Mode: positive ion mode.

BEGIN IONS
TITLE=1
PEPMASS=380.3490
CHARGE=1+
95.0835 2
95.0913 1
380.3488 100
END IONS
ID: The ion is C22H47NNaO2+. This ion alone may not settle the call. Eluted at 154 s. Collision energy 25.

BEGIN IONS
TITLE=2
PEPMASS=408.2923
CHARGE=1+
76.9423 4
79.0546 6 C6H7+
81.0703 66 C6H9+
83.0855 6 C6H11+
89.0601 5
93.0700 17 C7H9+
95.0858 43 C7H11+
97.1015 5 C7H13+
107.0856 23 C8H11+
109.1014 40 C8H13+
119.0160 11 C4H7O2S+
119.0851 6 C9H11+
121.1013 37 C9H13+
123.1166 26 C9H15+
135.1167 22 C10H15+
136.0424 100 C4H10NO2S+
137.1321 14 C10H17+
147.1164 5 C11H15+
149.1319 40 C11H17+
155.0101 5
161.1325 5 C12H17+
163.1476 11 C12H19+
175.1476 5 C13H19+
177.1632 7
189.1634 4 C14H21+
195.1221 6
217.1935 7
301.2145 5
320.2939 8
335.1644 7
405.4612 4
END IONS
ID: Likely formula C24H41NO2S ([M+H]+, ion C24H42NO2S+). Likely class: Prenol lipids. Eluted at 155 s. Collision energy 25.
Ranked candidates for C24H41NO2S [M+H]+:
  0.37 COC(=O)C(N)CSCC=C(C)CCC=C(C)CCC=C(C)CCC=C(C)C
  0.04 COC(=O)C(CS)NCC=C(C)CCC=C(C)CCC=C(C)CCC=C(C)C
  0.03 COC(=O)C(N)CSC(C=C(C)CCC=C(C)C)CC=C(C)CCC=C(C)C
  0.56 something else

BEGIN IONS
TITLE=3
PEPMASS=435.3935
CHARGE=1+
81.0697 1
95.0861 1
109.1014 5 C8H13+
112.9998 5
119.0858 1
154.1223 87 C9H16NO+
169.0257 26
171.1488 100 C9H19N2O+
223.1534 1
301.2357 2
418.3671 4 C27H48NO2+ loss of NH3
END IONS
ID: The ion is C27H51N2O2+. Eluted at 156 s. Collision energy 25.

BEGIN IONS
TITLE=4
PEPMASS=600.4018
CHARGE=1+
86.0969 4 C5H12N+
89.0598 2
104.1072 69 C5H14NO+
112.9399 1
125.0004 2
133.0862 3
177.1113 2
179.1185 1
184.0730 100 C5H15NO4P+
185.1130 1
258.1110 3
263.1592 1
473.2637 3
532.3356 3
565.4846 2
582.3892 13
600.4022 39 C32H59NO7P+ (precursor)
END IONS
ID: Lipid: LPC 24:4 (C32H58NO7P, [M+H]+). Eluted at 156 s. Collision energy 25.

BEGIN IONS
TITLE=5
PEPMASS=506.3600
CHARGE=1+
86.0968 16 C5H12N+
124.9997 2 C2H6O4P+
163.0151 4 C5H8O4P+
181.0256 2 C5H10O5P+
184.0729 1 C5H15NO4P+
311.2930 1
447.2860 12 C23H44O6P+ loss of C3H9N
506.3592 100 C26H53NO6P+ (precursor)
END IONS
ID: The ion is C26H53NO6P+. Eluted at 162 s. Collision energy 25.

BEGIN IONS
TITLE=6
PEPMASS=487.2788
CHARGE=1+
146.9814 19 C2H5NaO4P+
176.9919 1 C3H7NaO5P+
341.3040 13
443.2524 2 C21H41NaO6P+ loss of C2H4O
487.2782 100 C23H45NaO7P+ (precursor)
END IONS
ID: Likely formula C23H45O7P ([M+Na]+, ion C23H45NaO7P+). Likely class: Glycerophospholipids. Eluted at 168 s. Collision energy 25.
Ranked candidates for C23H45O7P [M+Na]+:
  0.19 CCCCCCCCCCCCCCCCCC(=O)OCC(O)COP1(=O)OCCO1 (in silico)
  0.81 something else

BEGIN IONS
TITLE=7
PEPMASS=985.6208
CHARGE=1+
120.9660 2
126.0703 1
145.9971 1
164.0071 1
341.3042 4 C21H41O3+
443.2527 21
461.2629 94
486.2929 1
504.3051 100
863.5034 2
END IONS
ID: The ion is C46H96N2NaO14P2+. Likely class: Glycerophospholipids. Eluted at 173 s. Collision energy 25.

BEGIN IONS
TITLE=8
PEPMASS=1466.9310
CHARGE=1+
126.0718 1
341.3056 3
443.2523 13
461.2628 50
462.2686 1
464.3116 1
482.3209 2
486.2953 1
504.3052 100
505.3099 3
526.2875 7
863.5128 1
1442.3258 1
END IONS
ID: Not annotated. Eluted at 177 s. Collision energy 25.

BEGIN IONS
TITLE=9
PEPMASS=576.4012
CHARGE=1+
81.0704 2
86.0968 8 C5H12N+
95.0859 4
104.1072 90 C5H14NO+
110.9353 2
119.0858 2
137.9633 2
184.0730 100 C5H15NO4P+
185.0973 2
258.1104 3
517.2642 6
558.3905 13 C30H57NO6P+ loss of H2O
568.5101 2
576.4094 50 C30H59NO7P+ (precursor)
END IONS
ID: Fragments are those of a lysophosphatidylcholine. Mass fits LPC 22:2, C30H58NO7P, as [M+H]+. Eluted at 185 s. Collision energy 25.

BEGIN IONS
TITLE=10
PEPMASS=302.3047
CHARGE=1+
88.0760 1 C4H10NO+
106.0863 1 C4H12NO2+ loss of C14H28
226.7493 1
284.2946 3 C18H38NO+ loss of H2O
302.3046 100 C18H40NO2+ (precursor)
END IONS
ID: The ion is C18H40NO2+. Eluted at 193 s. Collision energy 25.
Ranked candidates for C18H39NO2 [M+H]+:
  0.35 2,2'-(Tetradecylimino)diethanol, CCCCCCCCCCCCCCN(CCO)CCO
  0.65 something else

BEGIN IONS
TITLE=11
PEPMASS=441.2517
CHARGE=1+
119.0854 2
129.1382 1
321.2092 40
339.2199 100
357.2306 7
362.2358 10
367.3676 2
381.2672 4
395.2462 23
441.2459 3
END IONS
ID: No confident match or formula. Eluted at 193 s. Collision energy 25.

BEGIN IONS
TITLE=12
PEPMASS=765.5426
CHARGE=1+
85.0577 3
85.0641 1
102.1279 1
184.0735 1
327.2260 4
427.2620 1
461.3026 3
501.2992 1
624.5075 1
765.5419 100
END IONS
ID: Unknown. Eluted at 194 s. Collision energy 25.

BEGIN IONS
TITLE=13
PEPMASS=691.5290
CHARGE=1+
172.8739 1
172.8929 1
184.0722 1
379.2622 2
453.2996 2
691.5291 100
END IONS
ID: No annotation. Eluted at 195 s. Collision energy 25.

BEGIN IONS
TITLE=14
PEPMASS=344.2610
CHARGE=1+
76.0221 4 C2H6NS+
81.0704 7 C6H9+
83.0859 5 C6H11+
85.1014 1
86.0621 1
86.0684 1
86.9901 1
87.0267 6 C4H7S+
88.0395 1 C3H6NO2+
89.0597 1
95.0859 9 C7H11+
97.1016 5 C7H13+
101.0422 3 C5H9S+
109.1013 7 C8H13+
111.1171 2 C8H15+
115.0572 1
116.0527 1
123.1170 3 C9H15+
125.1327 1
133.0858 1
137.1322 2 C10H17+
145.0316 2 C6H9O2S+ loss of C13H29N
151.1479 1
165.1631 1
240.2681 26 C16H34N+ loss of C3H4O2S
255.2133 6
281.2288 2
297.8915 2
298.2556 17 C18H36NS+ loss of CH2O2
301.2049 1
301.2444 1
326.3421 1
327.2346 14 C19H35O2S+ loss of NH3
344.2609 100 C19H38NO2S+ (precursor)
END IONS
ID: Likely formula C19H37NO2S ([M+H]+, ion C19H38NO2S+). Likely class: Carboxylic acids and derivatives. Eluted at 195 s. Collision energy 25.
Ranked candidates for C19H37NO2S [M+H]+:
  0.22 CCCCCCCCCCCCCCCC1NC(C(=O)O)CS1 (in silico)
  0.78 something else

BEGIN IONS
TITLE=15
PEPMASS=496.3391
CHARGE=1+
86.0969 6 C5H12N+
104.1072 72 C5H14NO+
124.9998 2
184.0730 100 C5H15NO4P+
227.1123 1
258.1102 2
313.2736 3
355.3200 14 C22H43O3+ loss of C2H8NO4P
419.2571 1
478.3288 15 C24H49NO6P+ loss of H2O
496.3389 49 C24H51NO7P+ (precursor)
END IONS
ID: The ion is C24H51NO7P+. Likely class: Glycerophospholipids. Eluted at 197 s. Collision energy 25.

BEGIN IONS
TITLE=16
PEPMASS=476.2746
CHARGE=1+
89.0602 1
120.9662 4
133.0857 3
145.9973 2
164.0077 2
176.1040 2
176.9920 1
195.0022 2
195.0987 4
313.2726 12
335.2574 2
353.2667 2
415.2216 19 C19H37NaO6P+ loss of C2H7NO
433.2318 100 C19H39NaO7P+ loss of C2H5N
433.2839 1
453.1858 1
476.2704 23 C21H44NNaO7P+ (precursor)
END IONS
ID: Likely formula C21H44NO7P ([M+Na]+, ion C21H44NNaO7P+). Likely class: Glycerophospholipids. Eluted at 199 s. Collision energy 25.

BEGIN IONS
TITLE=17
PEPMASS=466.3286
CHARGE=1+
84.0808 1
142.0260 2
155.0097 6
198.0516 1
226.9139 1
294.3148 100 C20H40N+ loss of C3H9O6P
312.3252 50
392.2910 10
448.3179 35 C23H47NO5P+ loss of H2O
466.3282 46 C23H49NO6P+ (precursor)
END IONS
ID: The ion is C23H49NO6P+. Eluted at 199 s. Collision energy 25.

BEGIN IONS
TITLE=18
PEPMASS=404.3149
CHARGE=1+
83.0862 2 C6H11+
95.0859 2 C7H11+
120.0808 68 C8H10N+
148.1510 1
149.0590 3
166.0860 100 C9H12NO2+
218.7910 1
232.0238 1
END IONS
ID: [M+H]+ of Phe-C16:0 (C25H41NO3); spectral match. CCCCCCCCCCCCCCCC(=O)NC(Cc1ccccc1)C(=O)O Alternative with the same formula: FA 16:0 amide of phenylalanine. Eluted at 204 s. Collision energy 25.

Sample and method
Source: Mus musculus
Acquired on: Thermo Q Exactive Plus Orbitrap
Genotype: wild type
Material: liver
Method: positive mode, reversed phase C18
Time: 3 h NAC
Treatment: 24 h fasting then N-acetylcysteine
Sample: chromatography: Reversed phase; ACQUITY UPLC CSH C18 (100 x 2.1mm,1.7um)
Dataset: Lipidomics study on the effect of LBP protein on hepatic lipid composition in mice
